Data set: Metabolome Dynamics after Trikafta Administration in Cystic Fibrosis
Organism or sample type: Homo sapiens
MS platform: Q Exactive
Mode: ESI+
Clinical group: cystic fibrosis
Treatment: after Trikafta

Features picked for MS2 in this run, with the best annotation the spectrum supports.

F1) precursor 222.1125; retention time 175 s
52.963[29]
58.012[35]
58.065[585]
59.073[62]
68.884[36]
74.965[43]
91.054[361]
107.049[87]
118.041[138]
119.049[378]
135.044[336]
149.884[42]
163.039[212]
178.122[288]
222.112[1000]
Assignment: The ion is C12H16NO3+.
Peak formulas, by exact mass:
m/z 58.065 C3H8N+ (loss of C9H8O3)
m/z 91.054 C7H7+ (loss of C5H9NO3)
m/z 107.049 C7H7O+ (loss of C5H9NO2)
m/z 118.041 C8H6O+•
m/z 119.049 C8H7O+ (loss of C4H9NO2)
m/z 135.044 C8H7O2+ (loss of C4H9NO)
m/z 163.039 C9H7O3+ (loss of C3H9N)
m/z 178.122 C11H16NO+ (loss of CO2)
m/z 222.112 C12H16NO3+ precursor

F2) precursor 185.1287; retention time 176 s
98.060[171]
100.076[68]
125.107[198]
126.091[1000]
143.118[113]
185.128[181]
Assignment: The ion is C9H17N2O2+. Class: Pyrrolidines.
Peak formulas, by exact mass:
m/z 98.060 C5H8NO+ (loss of C4H9NO)
m/z 100.076 C5H10NO+ (loss of C4H7NO)
m/z 125.107 C7H13N2+ (loss of C2H4O2)
m/z 126.091 C7H12NO+ (loss of C2H5NO)
m/z 143.118 C7H15N2O+ (loss of C2H2O)
m/z 185.128 C9H17N2O2+ precursor

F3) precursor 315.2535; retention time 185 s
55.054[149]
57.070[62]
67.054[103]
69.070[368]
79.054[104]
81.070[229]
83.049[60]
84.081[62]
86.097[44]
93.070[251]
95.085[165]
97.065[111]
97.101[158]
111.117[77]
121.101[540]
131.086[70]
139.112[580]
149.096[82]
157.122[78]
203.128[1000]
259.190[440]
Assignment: Level 2: Dibutyl sebacate | C18H34O4 | [M+H]+ | CCCCOC(=O)CCCCCCCCC(=O)OCCCC. Class: Lipids and lipid-like molecules / Fatty Acyls.
Peak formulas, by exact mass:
m/z 55.054 C4H7+
m/z 57.070 C4H9+
m/z 67.054 C5H7+
m/z 69.070 C5H9+
m/z 79.054 C6H7+
m/z 81.070 C6H9+
m/z 83.049 C5H7O+
m/z 93.070 C7H9+
m/z 95.085 C7H11+
m/z 97.065 C6H9O+
m/z 97.101 C7H13+
m/z 111.117 C8H15+
m/z 121.101 C9H13+ (loss of C9H22O4)
m/z 131.086 C10H11+ (loss of C8H24O4)
m/z 139.112 C9H15O+ (loss of C9H20O3)
m/z 149.096 C10H13O+ (loss of C8H22O3)
m/z 157.122 C9H17O2+ (loss of C9H18O2)
m/z 203.128 C10H19O4+ (loss of C8H16)
m/z 259.190 C14H27O4+ (loss of C4H8)

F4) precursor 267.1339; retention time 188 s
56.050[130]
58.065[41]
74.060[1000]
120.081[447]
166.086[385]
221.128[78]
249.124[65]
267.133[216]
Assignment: H-Thr-Phe-OH, C13H18N2O4, [M+H]+, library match (level 2). SMILES c1ccccc1CC(NC(=O)C(N)C(C)O)C(=O)O No standard was run, so an isomer is possible.
Peak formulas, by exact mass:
m/z 56.050 C3H6N+
m/z 58.065 C3H8N+
m/z 74.060 C3H8NO+ (loss of C10H11NO3)
m/z 120.081 C8H10N+ phenylalanine immonium
m/z 166.086 C9H12NO2+ (loss of C4H7NO2)
m/z 221.128 C12H17N2O2+ (loss of CH2O2)
m/z 249.124 C13H17N2O3+ (loss of H2O)
m/z 267.133 C13H19N2O4+ precursor

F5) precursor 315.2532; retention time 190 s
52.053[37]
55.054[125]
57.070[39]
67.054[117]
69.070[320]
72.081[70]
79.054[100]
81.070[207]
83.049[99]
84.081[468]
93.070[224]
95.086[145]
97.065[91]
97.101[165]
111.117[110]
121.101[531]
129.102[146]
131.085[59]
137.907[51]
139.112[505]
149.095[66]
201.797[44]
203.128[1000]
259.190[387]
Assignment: Dibutyl sebacate, C18H34O4, [M+H]+, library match (level 2). SMILES CCCCOC(=O)CCCCCCCCC(=O)OCCCC Regioisomers cannot be ruled out by MS2. Belongs to Lipids and lipid-like molecules > Fatty Acyls.
Peak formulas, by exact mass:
m/z 55.054 C4H7+
m/z 57.070 C4H9+
m/z 67.054 C5H7+
m/z 69.070 C5H9+
m/z 79.054 C6H7+
m/z 81.070 C6H9+
m/z 83.049 C5H7O+
m/z 93.070 C7H9+
m/z 95.086 C7H11+
m/z 97.065 C6H9O+
m/z 97.101 C7H13+
m/z 111.117 C8H15+
m/z 121.101 C9H13+ (loss of C9H22O4)
m/z 131.085 C10H11+ (loss of C8H24O4)
m/z 139.112 C9H15O+ (loss of C9H20O3)
m/z 149.095 C10H13O+ (loss of C8H22O3)
m/z 203.128 C10H19O4+ (loss of C8H16)
m/z 259.190 C14H27O4+ (loss of C4H8)

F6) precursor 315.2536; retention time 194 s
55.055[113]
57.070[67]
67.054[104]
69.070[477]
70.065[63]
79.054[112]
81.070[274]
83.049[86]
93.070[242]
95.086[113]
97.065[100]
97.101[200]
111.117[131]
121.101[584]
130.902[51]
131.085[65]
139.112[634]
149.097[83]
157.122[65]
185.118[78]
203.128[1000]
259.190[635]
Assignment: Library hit: Dibutyl sebacate; C18H34O4; [M+H]+; CCCCOC(=O)CCCCCCCCC(=O)OCCCC. A positional isomer or stereoisomer could give the same spectrum. (Lipids and lipid-like molecules > Fatty Acyls).
Peak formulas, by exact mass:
m/z 55.055 C4H7+
m/z 57.070 C4H9+
m/z 67.054 C5H7+
m/z 69.070 C5H9+
m/z 79.054 C6H7+
m/z 81.070 C6H9+
m/z 83.049 C5H7O+
m/z 93.070 C7H9+
m/z 95.086 C7H11+
m/z 97.065 C6H9O+
m/z 97.101 C7H13+
m/z 111.117 C8H15+
m/z 121.101 C9H13+ (loss of C9H22O4)
m/z 131.085 C10H11+ (loss of C8H24O4)
m/z 139.112 C9H15O+ (loss of C9H20O3)
m/z 149.097 C10H13O+ (loss of C8H22O3)
m/z 157.122 C9H17O2+ (loss of C9H18O2)
m/z 185.118 C10H17O3+ (loss of C8H18O)
m/z 203.128 C10H19O4+ (loss of C8H16)
m/z 259.190 C14H27O4+ (loss of C4H8)

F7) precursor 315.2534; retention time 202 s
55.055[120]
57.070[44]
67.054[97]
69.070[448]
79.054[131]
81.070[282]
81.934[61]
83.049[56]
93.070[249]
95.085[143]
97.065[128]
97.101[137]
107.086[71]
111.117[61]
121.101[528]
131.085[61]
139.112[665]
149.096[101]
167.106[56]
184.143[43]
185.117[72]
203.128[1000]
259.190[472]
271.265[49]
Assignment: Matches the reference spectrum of Dibutyl sebacate. Formula C18H34O4, ion [M+H]+, structure CCCCOC(=O)CCCCCCCCC(=O)OCCCC.
Peak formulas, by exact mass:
m/z 55.055 C4H7+
m/z 57.070 C4H9+
m/z 67.054 C5H7+
m/z 69.070 C5H9+
m/z 79.054 C6H7+
m/z 81.070 C6H9+
m/z 83.049 C5H7O+
m/z 93.070 C7H9+
m/z 95.085 C7H11+
m/z 97.065 C6H9O+
m/z 97.101 C7H13+
m/z 107.086 C8H11+
m/z 111.117 C8H15+
m/z 121.101 C9H13+ (loss of C9H22O4)
m/z 131.085 C10H11+ (loss of C8H24O4)
m/z 139.112 C9H15O+ (loss of C9H20O3)
m/z 149.096 C10H13O+ (loss of C8H22O3)
m/z 167.106 C10H15O2+ (loss of C8H20O2)
m/z 185.117 C10H17O3+ (loss of C8H18O)
m/z 203.128 C10H19O4+ (loss of C8H16)
m/z 259.190 C14H27O4+ (loss of C4H8)

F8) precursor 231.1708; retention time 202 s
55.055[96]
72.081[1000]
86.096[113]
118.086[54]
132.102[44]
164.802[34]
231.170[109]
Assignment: C11H23N2O3+; most likely C11H22N2O3 as [M+H]+. No structure assigned. Class: Carboxylic acids and derivatives.
Candidates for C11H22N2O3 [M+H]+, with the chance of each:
Valylleucine, CC(C)CC(NC(=O)C(N)C(C)C)C(=O)O 0.08
ValylIsoleucine, CCC(C)C(NC(=O)C(N)C(C)C)C(=O)O 0.05
none of these 0.87
Peak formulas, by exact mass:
m/z 55.055 C4H7+ (loss of C7H16N2O3)
m/z 72.081 C4H10N+ (loss of C7H13NO3)
m/z 86.096 C5H12N+ (loss of C6H11NO3)
m/z 118.086 C5H12NO2+ (loss of C6H11NO)
m/z 132.102 C6H14NO2+ (loss of C5H9NO)
m/z 231.170 C11H23N2O3+ precursor

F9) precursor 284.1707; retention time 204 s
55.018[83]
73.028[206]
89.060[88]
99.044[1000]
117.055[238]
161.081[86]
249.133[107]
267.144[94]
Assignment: C11H26NO7+; most likely C11H22O7 as [M+NH4]+. No structure assigned.
Candidates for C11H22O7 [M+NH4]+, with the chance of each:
O=C(O)CCOCCOCCOCCOCCO (in silico) 0.10
O=C(CCOCCOCCOCCO)OCCO (in silico) 0.05
none of these 0.85
Peak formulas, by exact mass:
m/z 55.018 C3H3O+
m/z 73.028 C3H5O2+
m/z 89.060 C4H9O2+ (loss of C7H17NO5)
m/z 99.044 C5H7O2+ (loss of C6H19NO5)
m/z 117.055 C5H9O3+ (loss of C6H17NO4)
m/z 249.133 C11H21O6+ (loss of H2O + NH3)
m/z 267.144 C11H23O7+ (loss of NH3)

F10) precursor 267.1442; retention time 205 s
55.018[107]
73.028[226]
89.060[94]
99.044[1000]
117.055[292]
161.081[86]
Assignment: C11H23O7+; most likely C11H22O7 as [M+H]+. No structure assigned.
Candidates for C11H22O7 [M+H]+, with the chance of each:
O=C(O)CCOCCOCCOCCOCCO (in silico) 0.04
O=C(CCO)OCCOCCOCCOCCO (in silico) 0.03
O=C(CCOCCO)OCCOCCOCCO (in silico) 0.03
none of these 0.90
Peak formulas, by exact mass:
m/z 55.018 C3H3O+
m/z 73.028 C3H5O2+ (loss of C8H18O5)
m/z 89.060 C4H9O2+ (loss of C7H14O5)
m/z 99.044 C5H7O2+ (loss of C6H16O5)
m/z 117.055 C5H9O3+ (loss of C6H14O4)
m/z 161.081 C7H13O4+ (loss of C4H10O3)

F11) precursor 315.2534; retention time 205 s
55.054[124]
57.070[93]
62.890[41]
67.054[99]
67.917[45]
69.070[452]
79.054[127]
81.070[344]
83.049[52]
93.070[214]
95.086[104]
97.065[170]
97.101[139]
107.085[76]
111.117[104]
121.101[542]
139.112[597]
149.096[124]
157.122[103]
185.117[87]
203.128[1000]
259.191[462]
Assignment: Putatively Dibutyl sebacate (C18H34O4, [M+H]+): CCCCOC(=O)CCCCCCCCC(=O)OCCCC.
Peak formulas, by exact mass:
m/z 55.054 C4H7+
m/z 57.070 C4H9+
m/z 67.054 C5H7+
m/z 69.070 C5H9+
m/z 79.054 C6H7+
m/z 81.070 C6H9+
m/z 83.049 C5H7O+
m/z 93.070 C7H9+
m/z 95.086 C7H11+
m/z 97.065 C6H9O+
m/z 97.101 C7H13+
m/z 107.085 C8H11+
m/z 111.117 C8H15+
m/z 121.101 C9H13+ (loss of C9H22O4)
m/z 139.112 C9H15O+ (loss of C9H20O3)
m/z 149.096 C10H13O+ (loss of C8H22O3)
m/z 157.122 C9H17O2+ (loss of C9H18O2)
m/z 185.117 C10H17O3+ (loss of C8H18O)
m/z 203.128 C10H19O4+ (loss of C8H16)
m/z 259.191 C14H27O4+ (loss of C4H8)

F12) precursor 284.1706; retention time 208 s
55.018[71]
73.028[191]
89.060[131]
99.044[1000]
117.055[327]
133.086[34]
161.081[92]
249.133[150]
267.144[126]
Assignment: The ion is C11H26NO7+.
Peak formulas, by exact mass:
m/z 55.018 C3H3O+
m/z 73.028 C3H5O2+
m/z 89.060 C4H9O2+ (loss of C7H17NO5)
m/z 99.044 C5H7O2+ (loss of C6H19NO5)
m/z 117.055 C5H9O3+ (loss of C6H17NO4)
m/z 249.133 C11H21O6+ (loss of H2O + NH3)
m/z 267.144 C11H23O7+ (loss of NH3)

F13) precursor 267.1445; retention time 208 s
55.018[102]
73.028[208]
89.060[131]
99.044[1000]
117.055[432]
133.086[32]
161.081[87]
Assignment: C11H23O7+; most likely C11H22O7 as [M+H]+. No structure assigned.
Candidates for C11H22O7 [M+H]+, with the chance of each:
O=C(O)CCOCCOCCOCCOCCO (in silico) 0.04
O=C(CCO)OCCOCCOCCOCCO (in silico) 0.03
O=C(CCOCCO)OCCOCCOCCO (in silico) 0.03
none of these 0.90
Peak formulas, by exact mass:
m/z 55.018 C3H3O+
m/z 73.028 C3H5O2+ (loss of C8H18O5)
m/z 89.060 C4H9O2+ (loss of C7H14O5)
m/z 99.044 C5H7O2+ (loss of C6H16O5)
m/z 117.055 C5H9O3+ (loss of C6H14O4)
m/z 161.081 C7H13O4+ (loss of C4H10O3)

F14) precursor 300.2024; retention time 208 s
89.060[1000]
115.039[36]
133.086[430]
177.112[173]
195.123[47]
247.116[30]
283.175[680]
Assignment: C12H26O7, seen as [M+NH4]+; assigned to Hexaethylene glycol, OCCOCCOCCOCCOCCOCCO.
Candidates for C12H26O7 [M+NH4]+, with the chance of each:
Hexaethylene glycol, OCCOCCOCCOCCOCCOCCO 0.94
none of these 0.06
Peak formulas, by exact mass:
m/z 89.060 C4H9O2+
m/z 133.086 C6H13O3+ (loss of C6H17NO4)
m/z 195.123 C8H19O5+ (loss of C4H11NO2)
m/z 283.175 C12H27O7+ (loss of NH3)

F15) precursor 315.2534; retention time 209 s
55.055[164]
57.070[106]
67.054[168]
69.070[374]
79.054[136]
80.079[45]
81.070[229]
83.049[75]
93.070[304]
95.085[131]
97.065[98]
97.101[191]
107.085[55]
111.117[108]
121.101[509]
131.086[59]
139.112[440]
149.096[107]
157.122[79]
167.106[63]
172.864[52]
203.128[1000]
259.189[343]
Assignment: C18H34O4, seen as [M+H]+. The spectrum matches Dibutyl sebacate, CCCCOC(=O)CCCCCCCCC(=O)OCCCC (MSI level 2). (Fatty Acyls).
Peak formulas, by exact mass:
m/z 55.055 C4H7+
m/z 57.070 C4H9+
m/z 67.054 C5H7+
m/z 69.070 C5H9+
m/z 79.054 C6H7+
m/z 81.070 C6H9+
m/z 83.049 C5H7O+
m/z 93.070 C7H9+
m/z 95.085 C7H11+
m/z 97.065 C6H9O+
m/z 97.101 C7H13+
m/z 107.085 C8H11+
m/z 111.117 C8H15+
m/z 121.101 C9H13+ (loss of C9H22O4)
m/z 131.086 C10H11+ (loss of C8H24O4)
m/z 139.112 C9H15O+ (loss of C9H20O3)
m/z 149.096 C10H13O+ (loss of C8H22O3)
m/z 157.122 C9H17O2+ (loss of C9H18O2)
m/z 167.106 C10H15O2+ (loss of C8H20O2)
m/z 203.128 C10H19O4+ (loss of C8H16)

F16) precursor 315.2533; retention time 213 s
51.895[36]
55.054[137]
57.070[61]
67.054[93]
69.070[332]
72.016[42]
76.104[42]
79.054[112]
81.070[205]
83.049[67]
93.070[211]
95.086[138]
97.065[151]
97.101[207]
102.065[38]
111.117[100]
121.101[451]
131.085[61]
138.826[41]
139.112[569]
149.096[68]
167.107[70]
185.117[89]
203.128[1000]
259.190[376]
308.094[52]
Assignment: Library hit: Dibutyl sebacate; C18H34O4; [M+H]+; CCCCOC(=O)CCCCCCCCC(=O)OCCCC. (Lipids and lipid-like molecules / Fatty Acyls).
Peak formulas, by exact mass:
m/z 55.054 C4H7+
m/z 57.070 C4H9+
m/z 67.054 C5H7+
m/z 69.070 C5H9+
m/z 79.054 C6H7+
m/z 81.070 C6H9+
m/z 83.049 C5H7O+
m/z 93.070 C7H9+
m/z 95.086 C7H11+
m/z 97.065 C6H9O+
m/z 97.101 C7H13+
m/z 111.117 C8H15+
m/z 121.101 C9H13+ (loss of C9H22O4)
m/z 131.085 C10H11+ (loss of C8H24O4)
m/z 139.112 C9H15O+ (loss of C9H20O3)
m/z 149.096 C10H13O+ (loss of C8H22O3)
m/z 167.107 C10H15O2+ (loss of C8H20O2)
m/z 185.117 C10H17O3+ (loss of C8H18O)
m/z 203.128 C10H19O4+ (loss of C8H16)
m/z 259.190 C14H27O4+ (loss of C4H8)

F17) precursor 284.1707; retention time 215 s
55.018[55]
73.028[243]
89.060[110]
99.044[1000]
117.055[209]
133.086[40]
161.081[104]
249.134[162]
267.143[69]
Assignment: The ion is C11H26NO7+.
Peak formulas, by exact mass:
m/z 55.018 C3H3O+
m/z 73.028 C3H5O2+
m/z 89.060 C4H9O2+ (loss of C7H17NO5)
m/z 99.044 C5H7O2+ (loss of C6H19NO5)
m/z 117.055 C5H9O3+ (loss of C6H17NO4)
m/z 249.134 C11H21O6+ (loss of H2O + NH3)
m/z 267.143 C11H23O7+ (loss of NH3)

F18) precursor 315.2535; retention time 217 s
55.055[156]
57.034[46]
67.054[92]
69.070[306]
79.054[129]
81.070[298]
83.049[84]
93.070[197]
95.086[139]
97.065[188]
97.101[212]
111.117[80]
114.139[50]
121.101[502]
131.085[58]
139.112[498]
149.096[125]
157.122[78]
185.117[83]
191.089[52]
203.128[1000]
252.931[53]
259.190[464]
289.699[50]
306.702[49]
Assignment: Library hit: Dibutyl sebacate; C18H34O4; [M+H]+; CCCCOC(=O)CCCCCCCCC(=O)OCCCC.
Peak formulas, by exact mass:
m/z 55.055 C4H7+
m/z 67.054 C5H7+
m/z 69.070 C5H9+
m/z 79.054 C6H7+
m/z 81.070 C6H9+
m/z 83.049 C5H7O+
m/z 93.070 C7H9+
m/z 95.086 C7H11+
m/z 97.065 C6H9O+
m/z 97.101 C7H13+
m/z 111.117 C8H15+
m/z 121.101 C9H13+ (loss of C9H22O4)
m/z 131.085 C10H11+ (loss of C8H24O4)
m/z 139.112 C9H15O+ (loss of C9H20O3)
m/z 149.096 C10H13O+ (loss of C8H22O3)
m/z 157.122 C9H17O2+ (loss of C9H18O2)
m/z 185.117 C10H17O3+ (loss of C8H18O)
m/z 203.128 C10H19O4+ (loss of C8H16)
m/z 259.190 C14H27O4+ (loss of C4H8)
